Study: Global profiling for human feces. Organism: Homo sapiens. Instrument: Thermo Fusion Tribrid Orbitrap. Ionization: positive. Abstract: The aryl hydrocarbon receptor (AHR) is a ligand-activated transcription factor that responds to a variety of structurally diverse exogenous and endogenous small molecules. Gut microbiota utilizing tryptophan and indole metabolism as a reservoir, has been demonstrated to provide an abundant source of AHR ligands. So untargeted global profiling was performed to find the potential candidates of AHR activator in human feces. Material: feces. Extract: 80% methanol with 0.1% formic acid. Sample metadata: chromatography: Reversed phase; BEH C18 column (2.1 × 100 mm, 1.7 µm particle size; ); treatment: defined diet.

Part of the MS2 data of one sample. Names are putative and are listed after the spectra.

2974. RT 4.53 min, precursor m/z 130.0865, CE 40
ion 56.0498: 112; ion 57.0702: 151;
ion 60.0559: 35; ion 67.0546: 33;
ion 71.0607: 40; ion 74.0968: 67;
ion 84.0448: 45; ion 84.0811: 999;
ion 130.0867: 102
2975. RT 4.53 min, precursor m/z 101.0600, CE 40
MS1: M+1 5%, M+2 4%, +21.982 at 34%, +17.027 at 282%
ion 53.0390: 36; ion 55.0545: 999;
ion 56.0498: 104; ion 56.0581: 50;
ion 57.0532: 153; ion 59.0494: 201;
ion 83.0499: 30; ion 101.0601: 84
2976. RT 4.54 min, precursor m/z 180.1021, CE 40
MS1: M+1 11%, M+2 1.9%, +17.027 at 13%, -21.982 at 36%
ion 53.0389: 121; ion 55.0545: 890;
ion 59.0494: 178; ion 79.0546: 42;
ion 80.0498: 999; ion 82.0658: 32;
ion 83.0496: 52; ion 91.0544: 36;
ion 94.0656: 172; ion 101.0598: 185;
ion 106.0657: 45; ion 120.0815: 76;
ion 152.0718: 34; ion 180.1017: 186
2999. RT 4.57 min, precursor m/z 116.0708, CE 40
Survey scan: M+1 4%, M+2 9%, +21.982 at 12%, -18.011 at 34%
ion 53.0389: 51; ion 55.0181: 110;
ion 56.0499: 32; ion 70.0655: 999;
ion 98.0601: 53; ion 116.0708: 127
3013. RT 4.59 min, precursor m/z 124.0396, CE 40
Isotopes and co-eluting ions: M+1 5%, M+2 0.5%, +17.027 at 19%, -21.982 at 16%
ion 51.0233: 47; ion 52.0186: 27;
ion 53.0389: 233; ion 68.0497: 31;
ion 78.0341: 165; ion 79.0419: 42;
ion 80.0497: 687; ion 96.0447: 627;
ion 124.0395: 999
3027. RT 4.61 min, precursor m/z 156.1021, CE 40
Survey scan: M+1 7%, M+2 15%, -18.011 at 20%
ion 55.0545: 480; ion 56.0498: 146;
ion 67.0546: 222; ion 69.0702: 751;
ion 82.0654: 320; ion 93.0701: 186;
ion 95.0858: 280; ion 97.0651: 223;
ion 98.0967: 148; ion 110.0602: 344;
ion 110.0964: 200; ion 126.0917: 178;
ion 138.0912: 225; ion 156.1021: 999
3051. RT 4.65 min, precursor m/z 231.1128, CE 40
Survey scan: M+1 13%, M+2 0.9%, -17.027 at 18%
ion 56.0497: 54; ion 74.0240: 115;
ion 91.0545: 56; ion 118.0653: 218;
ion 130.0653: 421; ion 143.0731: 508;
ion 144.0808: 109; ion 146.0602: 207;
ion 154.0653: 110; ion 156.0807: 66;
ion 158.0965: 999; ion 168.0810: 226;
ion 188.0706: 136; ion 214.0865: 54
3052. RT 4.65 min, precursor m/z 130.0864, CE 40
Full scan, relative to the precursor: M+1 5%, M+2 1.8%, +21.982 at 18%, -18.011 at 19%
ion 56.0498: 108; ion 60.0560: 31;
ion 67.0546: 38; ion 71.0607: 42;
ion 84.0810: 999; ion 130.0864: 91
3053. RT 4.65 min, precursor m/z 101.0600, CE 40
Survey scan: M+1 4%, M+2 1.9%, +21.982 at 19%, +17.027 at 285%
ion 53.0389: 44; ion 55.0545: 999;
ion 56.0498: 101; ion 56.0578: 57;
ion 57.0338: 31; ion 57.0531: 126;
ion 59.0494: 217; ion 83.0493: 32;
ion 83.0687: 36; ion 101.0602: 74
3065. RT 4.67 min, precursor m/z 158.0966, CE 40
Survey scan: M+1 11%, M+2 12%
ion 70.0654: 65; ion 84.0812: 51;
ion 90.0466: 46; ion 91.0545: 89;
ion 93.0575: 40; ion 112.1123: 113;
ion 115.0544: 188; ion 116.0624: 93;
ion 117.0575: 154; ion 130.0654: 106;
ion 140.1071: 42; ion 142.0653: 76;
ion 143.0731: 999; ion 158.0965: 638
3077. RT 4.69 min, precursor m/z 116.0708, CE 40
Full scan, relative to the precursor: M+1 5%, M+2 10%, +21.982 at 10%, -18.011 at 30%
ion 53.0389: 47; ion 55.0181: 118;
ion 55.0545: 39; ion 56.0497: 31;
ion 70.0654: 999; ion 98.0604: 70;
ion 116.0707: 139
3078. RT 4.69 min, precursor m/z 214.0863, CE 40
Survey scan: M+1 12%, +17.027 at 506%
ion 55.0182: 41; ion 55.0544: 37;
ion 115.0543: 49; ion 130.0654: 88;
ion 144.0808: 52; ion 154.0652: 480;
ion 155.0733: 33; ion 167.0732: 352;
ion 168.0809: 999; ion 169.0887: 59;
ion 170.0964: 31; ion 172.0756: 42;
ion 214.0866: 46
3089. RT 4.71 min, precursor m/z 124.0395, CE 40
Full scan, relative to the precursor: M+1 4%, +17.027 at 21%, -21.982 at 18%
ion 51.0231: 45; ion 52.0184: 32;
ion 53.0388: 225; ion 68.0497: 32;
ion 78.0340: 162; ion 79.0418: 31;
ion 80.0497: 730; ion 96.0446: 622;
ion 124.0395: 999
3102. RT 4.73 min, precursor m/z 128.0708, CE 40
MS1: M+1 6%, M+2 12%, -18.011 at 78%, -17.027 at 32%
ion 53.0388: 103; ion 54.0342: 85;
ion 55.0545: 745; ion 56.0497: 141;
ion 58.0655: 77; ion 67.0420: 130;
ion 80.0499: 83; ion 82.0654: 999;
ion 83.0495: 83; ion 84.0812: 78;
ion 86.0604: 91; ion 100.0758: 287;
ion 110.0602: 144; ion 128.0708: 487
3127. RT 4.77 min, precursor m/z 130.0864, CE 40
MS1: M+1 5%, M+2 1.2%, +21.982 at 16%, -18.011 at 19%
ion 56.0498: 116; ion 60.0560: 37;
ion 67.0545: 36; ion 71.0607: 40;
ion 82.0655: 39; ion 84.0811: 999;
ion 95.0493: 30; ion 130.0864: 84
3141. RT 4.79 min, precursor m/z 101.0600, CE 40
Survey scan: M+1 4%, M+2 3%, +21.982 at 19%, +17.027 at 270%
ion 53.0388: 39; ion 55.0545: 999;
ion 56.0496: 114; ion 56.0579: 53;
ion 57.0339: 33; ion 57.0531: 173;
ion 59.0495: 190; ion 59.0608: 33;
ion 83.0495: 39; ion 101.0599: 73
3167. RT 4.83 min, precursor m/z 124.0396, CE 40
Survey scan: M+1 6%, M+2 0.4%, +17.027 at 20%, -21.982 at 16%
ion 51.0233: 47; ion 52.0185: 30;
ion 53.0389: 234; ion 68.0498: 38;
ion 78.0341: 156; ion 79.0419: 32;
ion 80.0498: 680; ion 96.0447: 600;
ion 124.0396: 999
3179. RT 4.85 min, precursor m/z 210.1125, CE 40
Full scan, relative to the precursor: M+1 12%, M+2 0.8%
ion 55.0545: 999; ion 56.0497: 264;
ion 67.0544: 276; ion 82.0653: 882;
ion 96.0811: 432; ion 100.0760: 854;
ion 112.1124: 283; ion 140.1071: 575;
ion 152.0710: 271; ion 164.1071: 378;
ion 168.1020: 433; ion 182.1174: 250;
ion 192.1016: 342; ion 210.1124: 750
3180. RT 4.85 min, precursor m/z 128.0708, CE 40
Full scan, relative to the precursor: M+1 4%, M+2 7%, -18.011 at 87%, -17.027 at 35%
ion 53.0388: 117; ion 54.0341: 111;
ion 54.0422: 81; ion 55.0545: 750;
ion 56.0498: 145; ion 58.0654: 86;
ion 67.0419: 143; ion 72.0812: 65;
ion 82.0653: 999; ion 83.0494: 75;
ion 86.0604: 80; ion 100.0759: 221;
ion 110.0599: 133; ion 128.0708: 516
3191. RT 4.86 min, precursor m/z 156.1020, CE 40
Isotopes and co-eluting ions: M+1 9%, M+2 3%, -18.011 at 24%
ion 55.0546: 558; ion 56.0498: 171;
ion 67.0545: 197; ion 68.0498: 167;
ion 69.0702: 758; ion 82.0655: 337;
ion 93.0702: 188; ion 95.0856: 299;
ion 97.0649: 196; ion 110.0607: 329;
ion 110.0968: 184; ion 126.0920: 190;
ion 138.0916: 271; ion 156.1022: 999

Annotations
2974 (130.0865): C6H12NO2+; most likely C6H11NO2 as [M+H]+. No structure assigned.
Chance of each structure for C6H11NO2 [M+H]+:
Pipecolic acid, O=C(O)C1CCCCN1, p=0.37
cycloleucine, NC1(C(=O)O)CCCC1, p=0.04
N-Methyl-L-proline, CN1CCCC1C(=O)O, p=0.04
not listed, p=0.55
Assigned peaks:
56.0498 C3H6N+ (C3H6O2 lost)
57.0702 C4H9+ (C2H3NO2 lost)
74.0968 C4H12N+ (C2O2 lost)
84.0448 C4H6NO+ (C2H6O lost)
84.0811 C5H10N+ (CH2O2 lost)
130.0867 precursor
2975 (101.0600): Composition C5H9O2+; not identified further. May be an in-source fragment.
Assigned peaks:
55.0545 C4H7+ (CH2O2 lost)
59.0494 C3H7O+ (C2H2O lost)
101.0601 precursor
2976 (180.1021): Composition C10H14NO2+; not identified further.
Chance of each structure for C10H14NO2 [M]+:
carboxybutylpyridinium, O=C(O)CCCC[n+]1ccccc1, p=0.30
not listed, p=0.70
Assigned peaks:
53.0389 C4H5+ (C6H9NO2 lost)
55.0545 C4H7+ (C6H7NO2 lost)
59.0494 C3H7O+ (C7H7NO lost)
79.0546 C6H7+ (C4H7NO2 lost)
80.0498 C5H6N+ (C5H8O2 lost)
83.0496 C5H7O+ (C5H7NO lost)
94.0656 C6H8N+ (C4H6O2 lost)
101.0598 C5H9O2+ (C5H5N lost)
106.0657 C7H8N+ (C3H6O2 lost)
120.0815 C8H10N+ (C2H4O2 lost)
180.1017 precursor
2999 (116.0708): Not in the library, but it fragments like 5-aminolevulinic acid (NCC(=O)CCC(=O)O) offset by -15.9949 = -O. That gives C5H9NO2 ([M+H]+). Reads as one oxygen fewer (a deoxy form). The formula is firmer than the structure.
Assigned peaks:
53.0389 C4H5+ (CH5NO2 lost)
55.0181 C3H3O+ (C2H7NO lost)
56.0499 C3H6N+ (C2H4O2 lost)
70.0655 C4H8N+ (CH2O2 lost)
98.0601 C5H8NO+ (H2O lost)
116.0708 precursor
3013 (124.0396): Neutral formula C6H5NO2 ([M+H]+); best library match nicotinic acid, SMILES O=C(O)c1cccnc1. The spectrum does not separate it from Isonicotinic acid (O=C(O)c1ccncc1).
Assigned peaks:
52.0186 C3H2N+ (C3H4O2 lost)
53.0389 C4H5+ (C2HNO2 lost)
68.0497 C4H6N+ (C2O2 lost)
78.0341 C5H4N+ (CH2O2 lost)
80.0497 C5H6N+ (CO2 lost)
96.0447 C5H6NO+ (CO lost)
124.0395 precursor
3027 (156.1021): Composition C8H14NO2+; not identified further.
Assigned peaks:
55.0545 C4H7+ (C4H7NO2 lost)
56.0498 C3H6N+ (C5H8O2 lost)
67.0546 C5H7+ (C3H7NO2 lost)
69.0702 C5H9+ (C3H5NO2 lost)
82.0654 C5H8N+ (C3H6O2 lost)
93.0701 C7H9+ (CH5NO2 lost)
95.0858 C7H11+ (CH3NO2 lost)
97.0651 C6H9O+ (C2H5NO lost)
98.0967 C6H12N+ (C2H2O2 lost)
110.0602 C6H8NO+ (C2H6O lost)
110.0964 C7H12N+ (CH2O2 lost)
126.0917 C7H12NO+ (CH2O lost)
138.0912 C8H12NO+ (H2O lost)
156.1021 precursor
3051 (231.1128): [M+H]+ of Tetrahydroharman-3-carboxylic acid (C13H14N2O2); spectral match. CC1NC(C(=O)O)Cc2c1[nH]c1ccccc21.
Assigned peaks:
56.0497 C3H6N+ (C10H9NO2 lost)
74.0240 C2H4NO2+ (C11H11N lost)
118.0653 C8H8N+ (C5H7NO2 lost)
130.0653 C9H8N+ indolylmethyl (quinolinium)
143.0731 C10H9N+•
144.0808 C10H10N+ (C3H5NO2 lost)
146.0602 C9H8NO+ (C4H7NO lost)
154.0653 C11H8N+ (C2H7NO2 lost)
156.0807 C11H10N+ (C2H5NO2 lost)
158.0965 C11H12N+ (C2H3NO2 lost)
168.0810 C12H10N+ (CH5NO2 lost)
188.0706 C11H10NO2+ (C2H5N lost)
214.0865 C13H12NO2+ (NH3 lost)
3052 (130.0864): C6H12NO2+; most likely C6H11NO2 as [M+H]+. No structure assigned.
Chance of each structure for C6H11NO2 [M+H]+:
Pipecolic acid, O=C(O)C1CCCCN1, p=0.38
cycloleucine, NC1(C(=O)O)CCCC1, p=0.04
N-Methyl-L-proline, CN1CCCC1C(=O)O, p=0.04
not listed, p=0.54
Assigned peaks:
56.0498 C3H6N+ (C3H6O2 lost)
84.0810 C5H10N+ (CH2O2 lost)
130.0864 precursor
3053 (101.0600): C5H9O2+; most likely C5H8O2 as [M+H]+. No structure assigned.
Chance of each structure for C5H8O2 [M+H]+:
5-valerolactone, O=C1CCCCO1, p=0.44
Gamma-Valerolactone, CC1CCC(=O)O1, p=0.05
not listed, p=0.51
Assigned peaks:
53.0389 C4H5+ (CH4O2 lost)
55.0545 C4H7+ (CH2O2 lost)
59.0494 C3H7O+ (C2H2O lost)
101.0602 precursor
3065 (158.0966): Composition C11H12N+; not identified further. May be an in-source fragment.
Assigned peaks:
70.0654 C4H8N+ (C7H4 lost)
91.0545 C7H7+ (C4H5N lost)
115.0544 C9H7+ (C2H5N lost)
117.0575 C8H7N+•
130.0654 C9H8N+ (C2H4 lost)
142.0653 C10H8N+ (CH4 lost)
143.0731 C10H9N+•
158.0965 precursor
3077 (116.0708): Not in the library, but it fragments like 5-aminolevulinic acid (NCC(=O)CCC(=O)O) offset by -15.9949 = -O. Likely C5H9NO2, observed as [M+H]+. Suggests one oxygen fewer (a deoxy form). The formula is firmer than the structure.
Assigned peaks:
53.0389 C4H5+ (CH5NO2 lost)
55.0181 C3H3O+ (C2H7NO lost)
55.0545 C4H7+ (CH3NO2 lost)
56.0497 C3H6N+ (C2H4O2 lost)
70.0654 C4H8N+ (CH2O2 lost)
98.0604 C5H8NO+ (H2O lost)
116.0707 precursor
3078 (214.0863): C13H12NO2+; most likely C13H11NO2 as [M+H]+. No structure assigned.
Chance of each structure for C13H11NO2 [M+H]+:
5-(1H-indol-3-yl)penta-2,4-dienoic acid, O=C(O)C=CC=Cc1c[nH]c2ccccc12, p=0.07
2-(3H-pyrrolo[1,2-a]indol-3-yl)acetic acid, O=C(O)CC1C=Cn2c1cc1ccccc12, p=0.05
not listed, p=0.88
Assigned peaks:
55.0182 C3H3O+ (C10H9NO lost)
115.0543 C9H7+ (C4H5NO2 lost)
130.0654 C9H8N+ (C4H4O2 lost)
144.0808 C10H10N+ (C3H2O2 lost)
154.0652 C11H8N+ (C2H4O2 lost)
167.0732 C12H9N+•
168.0809 C12H10N+ (CH2O2 lost)
172.0756 C11H10NO+ (C2H2O lost)
214.0866 precursor
3089 (124.0395): Neutral formula C6H5NO2 ([M+H]+); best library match nicotinic acid, SMILES O=C(O)c1cccnc1. The spectrum does not separate it from Isonicotinic acid (O=C(O)c1ccncc1).
Assigned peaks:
52.0184 C3H2N+ (C3H4O2 lost)
53.0388 C4H5+ (C2HNO2 lost)
68.0497 C4H6N+ (C2O2 lost)
78.0340 C5H4N+ (CH2O2 lost)
80.0497 C5H6N+ (CO2 lost)
96.0446 C5H6NO+ (CO lost)
124.0395 precursor
3102 (128.0708): Composition C6H10NO2+; not identified further.
Assigned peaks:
53.0388 C4H5+ (C2H5NO2 lost)
54.0342 C3H4N+ (C3H6O2 lost)
55.0545 C4H7+ (C2H3NO2 lost)
56.0497 C3H6N+ (C3H4O2 lost)
58.0655 C3H8N+ (C3H2O2 lost)
80.0499 C5H6N+ (CH4O2 lost)
82.0654 C5H8N+ (CH2O2 lost)
83.0495 C5H7O+ (CH3NO lost)
84.0812 C5H10N+ (CO2 lost)
86.0604 C4H8NO+ (C2H2O lost)
100.0758 C5H10NO+ (CO lost)
110.0602 C6H8NO+ (H2O lost)
128.0708 precursor
3127 (130.0864): Composition C6H12NO2+; not identified further.
Assigned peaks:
56.0498 C3H6N+ (C3H6O2 lost)
84.0811 C5H10N+ (CH2O2 lost)
130.0864 precursor
3141 (101.0600): C5H9O2+; most likely C5H8O2 as [M+H]+. No structure assigned.
Chance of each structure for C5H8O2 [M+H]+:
5-valerolactone, O=C1CCCCO1, p=0.44
Gamma-Valerolactone, CC1CCC(=O)O1, p=0.05
not listed, p=0.51
Assigned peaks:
55.0545 C4H7+ (CH2O2 lost)
59.0495 C3H7O+ (C2H2O lost)
101.0599 precursor
3167 (124.0396): Neutral formula C6H5NO2 ([M+H]+); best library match nicotinic acid, SMILES O=C(O)c1cccnc1. Ambiguous: Isonicotinic acid (O=C(O)c1ccncc1) fits too.
Assigned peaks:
52.0185 C3H2N+ (C3H4O2 lost)
53.0389 C4H5+ (C2HNO2 lost)
68.0498 C4H6N+ (C2O2 lost)
78.0341 C5H4N+ (CH2O2 lost)
80.0498 C5H6N+ (CO2 lost)
96.0447 C5H6NO+ (CO lost)
124.0396 precursor
3179 (210.1125): Composition C11H16NO3+; not identified further.
Assigned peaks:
55.0545 C4H7+ (C7H9NO3 lost)
56.0497 C3H6N+ (C8H10O3 lost)
67.0544 C5H7+ (C6H9NO3 lost)
82.0653 C5H8N+ (C6H8O3 lost)
96.0811 C6H10N+ (C5H6O3 lost)
100.0760 C5H10NO+ (C6H6O2 lost)
112.1124 C7H14N+ (C4H2O3 lost)
140.1071 C8H14NO+ (C3H2O2 lost)
152.0710 C8H10NO2+ (C3H6O lost)
164.1071 C10H14NO+ (CH2O2 lost)
168.1020 C9H14NO2+ (C2H2O lost)
182.1174 C10H16NO2+ (CO lost)
192.1016 C11H14NO2+ (H2O lost)
210.1124 precursor
3180 (128.0708): Composition C6H10NO2+; not identified further.
Assigned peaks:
53.0388 C4H5+ (C2H5NO2 lost)
54.0341 C3H4N+ (C3H6O2 lost)
55.0545 C4H7+ (C2H3NO2 lost)
56.0498 C3H6N+ (C3H4O2 lost)
58.0654 C3H8N+ (C3H2O2 lost)
72.0812 C4H10N+ (C2O2 lost)
82.0653 C5H8N+ (CH2O2 lost)
83.0494 C5H7O+ (CH3NO lost)
86.0604 C4H8NO+ (C2H2O lost)
100.0759 C5H10NO+ (CO lost)
110.0599 C6H8NO+ (H2O lost)
128.0708 precursor
3191 (156.1020): Composition C8H14NO2+; not identified further.
Assigned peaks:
55.0546 C4H7+ (C4H7NO2 lost)
56.0498 C3H6N+ (C5H8O2 lost)
67.0545 C5H7+ (C3H7NO2 lost)
68.0498 C4H6N+ (C4H8O2 lost)
69.0702 C5H9+ (C3H5NO2 lost)
82.0655 C5H8N+ (C3H6O2 lost)
93.0702 C7H9+ (CH5NO2 lost)
95.0856 C7H11+ (CH3NO2 lost)
97.0649 C6H9O+ (C2H5NO lost)
110.0607 C6H8NO+ (C2H6O lost)
110.0968 C7H12N+ (CH2O2 lost)
126.0920 C7H12NO+ (CH2O lost)
138.0916 C8H12NO+ (H2O lost)
156.1022 precursor
